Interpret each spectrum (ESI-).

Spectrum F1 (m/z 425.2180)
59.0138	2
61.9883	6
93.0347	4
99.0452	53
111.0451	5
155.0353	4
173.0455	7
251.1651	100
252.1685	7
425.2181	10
Ion C22H33O8-, likely [M-H]- of C22H34O8; structure open. CE 27.5.
Peak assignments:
99.0452 = C5H7O2-
111.0451 = C6H7O2-
155.0353 = C7H7O4-
173.0455 = C7H9O5-
251.1651 = C15H23O3- (loss of C7H10O5)
425.2181 = precursor

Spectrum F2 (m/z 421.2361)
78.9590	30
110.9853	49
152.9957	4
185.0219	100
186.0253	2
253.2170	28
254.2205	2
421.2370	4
Ion C20H38O7P-, likely [M-H]- of C20H39O7P; structure open. Class: Glycerophospholipids. CE 27.5.
Peak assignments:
78.9590 = O3P-
110.9853 = CH4O4P-
185.0219 = C4H10O6P-
253.2170 = C16H29O2- (loss of C4H9O5P)
421.2370 = precursor
Structure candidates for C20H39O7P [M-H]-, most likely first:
CCCCCCC=CCCCCCCCC(=O)OCC(O)COP(=O)(O)OC (in silico) 0.17
none of these 0.83

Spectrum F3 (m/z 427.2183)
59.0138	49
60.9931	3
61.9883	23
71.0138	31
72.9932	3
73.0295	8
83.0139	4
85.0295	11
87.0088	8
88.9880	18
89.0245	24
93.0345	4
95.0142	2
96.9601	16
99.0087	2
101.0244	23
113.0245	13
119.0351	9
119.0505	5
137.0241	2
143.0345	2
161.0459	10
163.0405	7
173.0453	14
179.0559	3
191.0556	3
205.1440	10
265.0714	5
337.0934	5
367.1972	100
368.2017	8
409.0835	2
Composition C18H35O11-; not identified further. CE 27.5.
Peak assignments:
59.0138 = C2H3O2-
71.0138 = C3H3O2-
73.0295 = C3H5O2-
85.0295 = C4H5O2-
87.0088 = C3H3O3-
88.9880 = C2HO4-
89.0245 = C3H5O3-
93.0345 = C6H5O-
101.0244 = C4H5O3-
113.0245 = C5H5O3-
119.0351 = C4H7O4-
119.0505 = C8H7O-
161.0459 = C6H9O5-
163.0405 = C9H7O3-
173.0453 = C7H9O5-
205.1440 = C10H21O4-
367.1972 = C16H31O9- (loss of C2H4O2)

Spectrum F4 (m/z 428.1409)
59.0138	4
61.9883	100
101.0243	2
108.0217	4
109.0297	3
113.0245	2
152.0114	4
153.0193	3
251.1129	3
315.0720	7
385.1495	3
Formula only (level 4): ion C15H26NO13-; adduct uncertain. CE 27.5.
Peak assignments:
315.0720 = C13H15O9- (loss of C2H11NO4)

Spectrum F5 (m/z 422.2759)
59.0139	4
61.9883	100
Formula only (level 4): ion C20H40NO8-; adduct uncertain. CE 27.5.

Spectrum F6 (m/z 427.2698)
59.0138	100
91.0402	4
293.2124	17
Composition C23H39O7-; not identified further. CE 27.5.
Peak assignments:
59.0138 = C2H3O2-
293.2124 = C18H29O3- (loss of C5H10O4)

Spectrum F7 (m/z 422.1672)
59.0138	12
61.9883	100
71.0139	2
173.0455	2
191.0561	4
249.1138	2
Precursor ion composition C17H28NO11-; no structure assigned. CE 27.5.
Peak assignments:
59.0138 = C2H3O2-

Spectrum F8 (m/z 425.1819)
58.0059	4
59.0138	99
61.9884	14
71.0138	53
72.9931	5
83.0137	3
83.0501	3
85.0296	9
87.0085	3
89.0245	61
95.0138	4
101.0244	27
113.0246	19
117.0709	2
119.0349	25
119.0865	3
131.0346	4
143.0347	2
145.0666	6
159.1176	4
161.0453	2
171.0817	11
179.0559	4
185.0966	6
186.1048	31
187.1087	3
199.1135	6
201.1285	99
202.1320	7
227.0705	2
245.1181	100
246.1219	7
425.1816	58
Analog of Benzenepentanoic acid, beta-(hexopyranosyloxy)- (O=C(O)CC(CCc1ccccc1)OC1OC(CO)C(O)C(O)C1O); mass difference +70.0419, +C4H6O. Formula C21H30O9, [M-H]-. The scaffold is a hypothesis. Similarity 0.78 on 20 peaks. CE 27.5.
Peak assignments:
59.0138 = C2H3O2-
71.0138 = C3H3O2-
72.9931 = C2HO3-
83.0137 = C4H3O2-
85.0296 = C4H5O2-
87.0085 = C3H3O3-
89.0245 = C3H5O3-
95.0138 = C5H3O2-
101.0244 = C4H5O3-
113.0246 = C5H5O3-
119.0349 = C4H7O4-
131.0346 = C5H7O4-
143.0347 = C6H7O4-
161.0453 = C6H9O5-
179.0559 = C6H11O6-
201.1285 = C14H17O-
245.1181 = C15H17O3- (loss of C6H12O6)
425.1816 = precursor

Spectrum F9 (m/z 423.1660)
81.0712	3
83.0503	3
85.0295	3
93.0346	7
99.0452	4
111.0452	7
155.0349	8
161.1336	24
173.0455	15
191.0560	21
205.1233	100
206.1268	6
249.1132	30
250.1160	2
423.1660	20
Formula C21H28O9 ([M-H]-), rings plus double bonds: 8. No structure assigned. CE 27.5.
Peak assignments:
93.0346 = C6H5O-
99.0452 = C5H7O2-
111.0452 = C6H7O2-
155.0349 = C7H7O4-
161.1336 = C12H17-
173.0455 = C7H9O5-
191.0560 = C7H11O6-
205.1233 = C13H17O2-
249.1132 = C14H17O4- (loss of C7H10O5)
423.1660 = precursor

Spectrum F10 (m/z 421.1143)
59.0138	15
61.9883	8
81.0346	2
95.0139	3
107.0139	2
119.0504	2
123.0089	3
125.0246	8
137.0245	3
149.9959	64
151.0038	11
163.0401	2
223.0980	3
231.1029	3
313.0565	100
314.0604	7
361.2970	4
Ion C20H21O10-, likely [M-H]- of C20H22O10; structure open. CE 27.5.
Peak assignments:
59.0138 = C2H3O2-
125.0246 = C6H5O3-
313.0565 = C13H13O9- (loss of C7H8O)

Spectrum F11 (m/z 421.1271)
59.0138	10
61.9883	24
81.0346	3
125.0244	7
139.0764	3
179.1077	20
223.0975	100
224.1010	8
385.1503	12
Composition C18H26ClO9-; not identified further. CE 27.5.
Peak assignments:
59.0138 = C2H3O2-
125.0244 = C6H5O3-
179.1077 = C11H15O2-
223.0975 = C12H15O4- (loss of C6H11ClO5)
385.1503 = C18H25O9- (loss of HCl)

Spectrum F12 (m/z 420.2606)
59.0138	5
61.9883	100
Level 4: C20H38NO8-. CE 27.5.
Peak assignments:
59.0138 = C2H3O2-

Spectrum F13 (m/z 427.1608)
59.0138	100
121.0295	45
Composition C20H27O10-; not identified further. CE 27.5.
Peak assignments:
59.0138 = C2H3O2-
121.0295 = C7H5O2-

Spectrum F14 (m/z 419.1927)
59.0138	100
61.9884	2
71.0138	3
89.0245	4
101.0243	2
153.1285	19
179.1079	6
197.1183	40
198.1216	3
Composition C19H31O10-; not identified further. CE 27.5.
Peak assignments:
59.0138 = C2H3O2-
153.1285 = C10H17O-
179.1079 = C11H15O2-
197.1183 = C11H17O3-

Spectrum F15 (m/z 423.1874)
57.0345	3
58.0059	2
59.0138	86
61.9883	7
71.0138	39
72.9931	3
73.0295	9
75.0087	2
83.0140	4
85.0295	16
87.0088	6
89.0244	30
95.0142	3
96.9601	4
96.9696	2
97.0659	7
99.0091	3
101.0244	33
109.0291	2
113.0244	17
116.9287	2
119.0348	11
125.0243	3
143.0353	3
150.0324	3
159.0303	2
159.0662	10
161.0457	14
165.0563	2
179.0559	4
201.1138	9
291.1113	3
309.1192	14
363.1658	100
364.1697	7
Best ion formula, uncertain: C18H31O11-. CE 27.5.
Peak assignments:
59.0138 = C2H3O2-
71.0138 = C3H3O2-
73.0295 = C3H5O2-
83.0140 = C4H3O2-
85.0295 = C4H5O2-
87.0088 = C3H3O3-
89.0244 = C3H5O3-
97.0659 = C6H9O-
101.0244 = C4H5O3-
113.0244 = C5H5O3-
119.0348 = C4H7O4-
159.0662 = C7H11O4-
161.0457 = C6H9O5-
201.1138 = C10H17O4-
309.1192 = C12H21O9- (loss of C6H10O2)
363.1658 = C16H27O9- (loss of C2H4O2)

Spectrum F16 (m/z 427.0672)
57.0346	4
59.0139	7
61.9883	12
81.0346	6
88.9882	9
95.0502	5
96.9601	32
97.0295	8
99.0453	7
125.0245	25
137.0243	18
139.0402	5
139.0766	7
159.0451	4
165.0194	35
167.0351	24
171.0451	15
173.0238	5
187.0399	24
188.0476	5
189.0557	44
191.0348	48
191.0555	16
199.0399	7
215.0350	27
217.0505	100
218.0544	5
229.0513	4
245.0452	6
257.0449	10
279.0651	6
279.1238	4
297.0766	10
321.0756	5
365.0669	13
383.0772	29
Composition C21H15O10-; not identified further. CE 27.5.
Peak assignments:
57.0346 = C3H5O-
59.0139 = C2H3O2-
81.0346 = C5H5O-
88.9882 = C2HO4-
95.0502 = C6H7O-
97.0295 = C5H5O2-
99.0453 = C5H7O2-
125.0245 = C6H5O3-
137.0243 = C7H5O3-
139.0402 = C7H7O3-
159.0451 = C10H7O2-
165.0194 = C8H5O4-
167.0351 = C8H7O4-
171.0451 = C11H7O2-
187.0399 = C11H7O3-
189.0557 = C11H9O3-
191.0348 = C10H7O4-
199.0399 = C12H7O3-
215.0350 = C12H7O4-
217.0505 = C12H9O4-
229.0513 = C13H9O4- (loss of C8H6O6)
245.0452 = C13H9O5- (loss of C8H6O5)
297.0766 = C17H13O5- (loss of C4H2O5)
365.0669 = C20H13O7- (loss of CH2O3)
383.0772 = C20H15O8- (loss of CO2)

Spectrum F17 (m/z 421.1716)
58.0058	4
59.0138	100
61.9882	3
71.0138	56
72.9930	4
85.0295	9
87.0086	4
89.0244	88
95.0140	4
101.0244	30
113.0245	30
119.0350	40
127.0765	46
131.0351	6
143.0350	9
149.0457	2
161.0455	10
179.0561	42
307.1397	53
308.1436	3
Composition C18H29O11-; not identified further. CE 27.5.
Peak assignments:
59.0138 = C2H3O2-
71.0138 = C3H3O2-
85.0295 = C4H5O2-
87.0086 = C3H3O3-
89.0244 = C3H5O3-
95.0140 = C5H3O2-
101.0244 = C4H5O3-
113.0245 = C5H5O3-
119.0350 = C4H7O4-
127.0765 = C7H11O2-
131.0351 = C5H7O4-
143.0350 = C6H7O4-
161.0455 = C6H9O5-
179.0561 = C6H11O6-
307.1397 = C13H23O8- (loss of C5H6O3)

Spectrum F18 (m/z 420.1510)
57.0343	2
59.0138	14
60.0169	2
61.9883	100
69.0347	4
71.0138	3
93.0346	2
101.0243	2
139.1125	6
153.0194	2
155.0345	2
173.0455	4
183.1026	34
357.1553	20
The ion is best explained as C17H26NO11-. CE 27.5.
Peak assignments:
59.0138 = C2H3O2-
69.0347 = C4H5O-
139.1125 = C9H15O-
173.0455 = C7H9O5-
183.1026 = C10H15O3-

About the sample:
Organism listed for the study: Biancaea decapetala
Mass spectrometer: Q Exactive
Dataset: Reference metabolome of Biancaea decapetala, several tissues, redundant spectra removed
